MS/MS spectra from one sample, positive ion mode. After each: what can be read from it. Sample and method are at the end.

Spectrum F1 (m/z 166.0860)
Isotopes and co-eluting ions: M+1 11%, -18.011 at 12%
56.0494  17 [C3H6N+ (C6H6O2 lost)] | 74.0235  27 [C2H4NO2+ (C7H8 lost)] | 102.0547  4 [C4H8NO2+ (C5H4 lost)] | 103.0541  15 [C8H7+ (CH5NO2 lost)] | 120.0806  100 [C8H10N+ (CH2O2 lost)]
Interpretation: Composition C9H12NO2+; not identified further. Class: Carboxylic acids and derivatives. Confidence 1.00. Retention 548 s. CE 50.

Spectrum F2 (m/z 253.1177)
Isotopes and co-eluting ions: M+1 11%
70.0650  22 [C4H8N+ (C8H9NO4 lost)] | 81.0438  14 [C4H5N2+ (C8H12O4 lost)] | 84.0807  15 [C5H10N+ (C7H7NO4 lost)] | 110.0704  15 | 123.0439  40 [C7H7O2+ (C5H10N2O2 lost)] | 136.0754  100 [C8H10NO+ (C4H7NO3 lost)] | 165.0548  45 [C9H9O3+ (C3H8N2O lost)] | 182.0816  33 [C9H12NO3+ (C3H5NO lost)] | 188.8970  14 | 219.1045  17
Interpretation: Likely formula C12H16N2O4 ([M+H]+, ion C12H17N2O4+). Class: Carboxylic acids and derivatives. Confidence 0.94. Retention 548 s. CE 50.
Ranked candidates for C12H16N2O4 [M+H]+: 48% CC(N)C(=O)NC(Cc1ccc(O)cc1)C(=O)O; 5% H-Beta-Ala-Tyr-OH, NCCC(=O)NC(Cc1ccc(O)cc1)C(=O)O; 47% none of these

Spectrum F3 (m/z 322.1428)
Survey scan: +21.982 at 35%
56.0495  24 [C3H6N+] | 72.0534  8 | 72.0806  100 [C4H10N+] | 74.0237  74 [C2H4NO2+] | 75.0262  28 | 85.9101  8 | 102.0547  9 [C4H8NO2+] | 127.8667  10 | 129.1020  50 [C6H13N2O+ (C6H11NO4S lost)] | 140.9941  7 | 149.0267  17 [C5H9O3S+ (C7H15N3O2 lost)] | 166.0532  51 [C5H12NO3S+ (C7H12N2O2 lost)]
Interpretation: Likely formula C12H23N3O5S ([M+H]+, ion C12H24N3O5S+). Class: Polypeptides. Confidence 0.99. Retention 547 s. CE 50.
Ranked candidates for C12H23N3O5S [M+H]+: 11% CC(C)C(NC(=O)CN)C(=O)NC(CCS(C)=O)C(=O)O (in silico); 3% CC(C)C(N)C(=O)NCC(=O)NC(CCS(C)=O)C(=O)O (in silico); 86% none of these

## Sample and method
Organism or sample type: Escherichia coli
Instrument: Thermo Orbitrap Exploris 240
Time: 2 h
Dose: 4x MIC
Material: culture supernatant
Strain: clinical isolate
Data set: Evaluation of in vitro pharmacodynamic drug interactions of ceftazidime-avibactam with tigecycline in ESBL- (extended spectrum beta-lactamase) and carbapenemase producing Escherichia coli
